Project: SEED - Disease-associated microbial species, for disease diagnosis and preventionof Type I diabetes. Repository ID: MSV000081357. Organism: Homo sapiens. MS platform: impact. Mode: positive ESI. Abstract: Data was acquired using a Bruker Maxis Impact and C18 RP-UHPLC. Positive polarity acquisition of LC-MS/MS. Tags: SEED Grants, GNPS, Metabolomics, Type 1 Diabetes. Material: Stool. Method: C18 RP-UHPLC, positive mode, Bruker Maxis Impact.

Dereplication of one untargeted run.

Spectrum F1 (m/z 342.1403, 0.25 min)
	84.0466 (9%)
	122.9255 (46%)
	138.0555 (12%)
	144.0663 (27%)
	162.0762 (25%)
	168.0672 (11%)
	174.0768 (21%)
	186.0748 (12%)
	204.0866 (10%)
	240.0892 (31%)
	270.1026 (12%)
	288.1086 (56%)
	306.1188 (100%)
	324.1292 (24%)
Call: Ion C12H24NO10+, likely [M+H]+ of C12H23NO10; structure open.
Peak formulas, by exact mass: 324.1292 = C12H22NO9+; 306.1188 = C12H20NO8+; 288.1086 = C12H18NO7+; 240.0892 = C11H14NO5+; 204.0866 = C8H14NO5+; 186.0748 = C8H12NO4+; 174.0768 = C7H12NO4+; 168.0672 = C8H10NO3+; 162.0762 = C6H12NO4+; 144.0663 = C6H10NO3+; 138.0555 = C7H8NO2+

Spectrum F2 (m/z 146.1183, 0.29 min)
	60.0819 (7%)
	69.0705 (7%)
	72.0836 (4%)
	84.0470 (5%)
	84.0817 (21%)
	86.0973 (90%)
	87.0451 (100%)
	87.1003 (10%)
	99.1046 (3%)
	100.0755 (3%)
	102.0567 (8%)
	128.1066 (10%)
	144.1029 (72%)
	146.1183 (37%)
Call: Composition C7H16NO2+; not identified further.
Peak formulas, by exact mass: 146.1183 = C7H16NO2+ precursor; 128.1066 = C7H14NO+; 102.0567 = C4H8NO2+; 87.0451 = C4H7O2+; 86.0973 = C5H12N+; 84.0817 = C5H10N+; 69.0705 = C5H9+; 60.0819 = C3H10N+

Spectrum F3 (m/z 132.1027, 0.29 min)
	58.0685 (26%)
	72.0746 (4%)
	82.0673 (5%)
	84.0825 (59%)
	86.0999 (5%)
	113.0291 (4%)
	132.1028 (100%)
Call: Ion C6H14NO2+, likely [M+H]+ of C6H13NO2; structure open.
Peak formulas, by exact mass: 132.1028 = C6H14NO2+ precursor; 84.0825 = C5H10N+

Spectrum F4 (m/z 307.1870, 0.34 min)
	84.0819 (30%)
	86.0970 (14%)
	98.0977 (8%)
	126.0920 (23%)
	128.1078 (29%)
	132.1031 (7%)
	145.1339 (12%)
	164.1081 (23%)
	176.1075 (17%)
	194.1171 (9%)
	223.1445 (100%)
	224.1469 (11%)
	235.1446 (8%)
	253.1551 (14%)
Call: Ion C13H27N2O6+, likely [M+H]+ of C13H26N2O6; structure open.
Peak formulas, by exact mass: 253.1551 = C13H21N2O3+; 235.1446 = C13H19N2O2+; 223.1445 = C12H19N2O2+; 194.1171 = C11H16NO2+; 176.1075 = C11H14NO+; 164.1081 = C10H14NO+; 145.1339 = C7H17N2O+; 132.1031 = C6H14NO2+; 128.1078 = C7H14NO+; 126.0920 = C7H12NO+; 98.0977 = C6H12N+; 86.0970 = C5H12N+; 84.0819 = C5H10N+
Structure candidates for C13H26N2O6 [M+H]+, most likely first: CC(=O)NCCCCCNCC(=O)C(O)C(O)C(O)CO (in silico) (0.18); CC(=O)NCCCCCNCC1(O)OC(CO)C(O)C1O (in silico) (0.03); not listed (0.79)

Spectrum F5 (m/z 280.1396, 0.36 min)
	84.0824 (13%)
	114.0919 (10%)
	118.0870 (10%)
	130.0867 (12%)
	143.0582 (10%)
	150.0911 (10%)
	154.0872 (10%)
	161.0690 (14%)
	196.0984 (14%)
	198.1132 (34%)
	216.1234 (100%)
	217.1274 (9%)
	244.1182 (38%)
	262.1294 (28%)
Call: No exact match. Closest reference: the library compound, CC(C)(C)C(N)C(=O)OCC(=O)C(O)C(O)C(O)CO ([M+H]+ 294.1547), shifted by -14.0157 (-CH2). (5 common, 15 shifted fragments) Ion C11H22NO7+, neutral C11H21NO7. Treat the relationship as a lead only.
Peak formulas, by exact mass: 262.1294 = C11H20NO6+; 244.1182 = C11H18NO5+; 216.1234 = C10H18NO4+; 198.1132 = C10H16NO3+; 196.0984 = C10H14NO3+; 154.0872 = C8H12NO2+; 150.0911 = C9H12NO+; 130.0867 = C6H12NO2+; 118.0870 = C5H12NO2+; 114.0919 = C6H12NO+; 84.0824 = C5H10N+

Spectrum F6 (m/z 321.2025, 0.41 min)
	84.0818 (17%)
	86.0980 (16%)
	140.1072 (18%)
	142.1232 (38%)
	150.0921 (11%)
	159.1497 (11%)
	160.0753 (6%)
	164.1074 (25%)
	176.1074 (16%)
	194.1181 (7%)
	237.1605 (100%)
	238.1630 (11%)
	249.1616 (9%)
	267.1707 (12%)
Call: Ion C14H29N2O6+, likely [M+H]+ of C14H28N2O6; structure open.
Peak formulas, by exact mass: 267.1707 = C14H23N2O3+; 249.1616 = C14H21N2O2+; 237.1605 = C13H21N2O2+; 194.1181 = C11H16NO2+; 176.1074 = C11H14NO+; 164.1074 = C10H14NO+; 160.0753 = C10H10NO+; 159.1497 = C8H19N2O+; 150.0921 = C9H12NO+; 142.1232 = C8H16NO+; 140.1072 = C8H14NO+; 86.0980 = C5H12N+; 84.0818 = C5H10N+
Structure candidates for C14H28N2O6 [M+H]+, most likely first: CCC(=O)NCCCCCNCC(=O)C(O)C(O)C(O)CO (in silico) (0.20); not listed (0.80)

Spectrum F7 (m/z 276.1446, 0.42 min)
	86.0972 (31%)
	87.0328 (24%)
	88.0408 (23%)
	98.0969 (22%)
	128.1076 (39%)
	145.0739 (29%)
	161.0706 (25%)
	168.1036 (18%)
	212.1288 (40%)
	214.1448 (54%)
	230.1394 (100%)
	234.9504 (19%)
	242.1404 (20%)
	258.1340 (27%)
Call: Composition C12H22NO6+; not identified further. Class: Carboxylic acids and derivatives.
Peak formulas, by exact mass: 258.1340 = C12H20NO5+; 230.1394 = C11H20NO4+; 214.1448 = C11H20NO3+; 212.1288 = C11H18NO3+; 168.1036 = C9H14NO2+; 128.1076 = C7H14NO+; 98.0969 = C6H12N+; 88.0408 = C3H6NO2+; 86.0972 = C5H12N+
Structure candidates for C12H23NO7 [M+H-H2O]+, most likely first: CC(C)CC(NCC(=O)C(O)C(O)C(O)CO)C(=O)O (0.17); CC(C)CC(NC(C=O)C(O)C(O)C(O)CO)C(=O)O (0.16); not listed (0.67)

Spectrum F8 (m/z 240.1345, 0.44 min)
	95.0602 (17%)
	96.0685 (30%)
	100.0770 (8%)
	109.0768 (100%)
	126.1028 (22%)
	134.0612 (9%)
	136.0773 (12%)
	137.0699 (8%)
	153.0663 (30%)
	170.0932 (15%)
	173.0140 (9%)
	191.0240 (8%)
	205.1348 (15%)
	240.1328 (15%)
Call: Ion C11H18N3O3+, likely [M+H]+ of C11H17N3O3; structure open. Class: Carboxylic acids and derivatives.
Peak formulas, by exact mass: 240.1328 = C11H18N3O3+ precursor; 170.0932 = C7H12N3O2+; 153.0663 = C7H9N2O2+; 137.0699 = C7H9N2O+; 136.0773 = C8H10NO+; 134.0612 = C8H8NO+; 126.1028 = C6H12N3+; 109.0768 = C6H9N2+; 100.0770 = C5H10NO+; 95.0602 = C5H7N2+
Structure candidates for C11H17N3O3 [M+H]+, most likely first: CCCC(=O)NC(Cc1cncn1C)C(=O)O (in silico) (0.22); not listed (0.78)
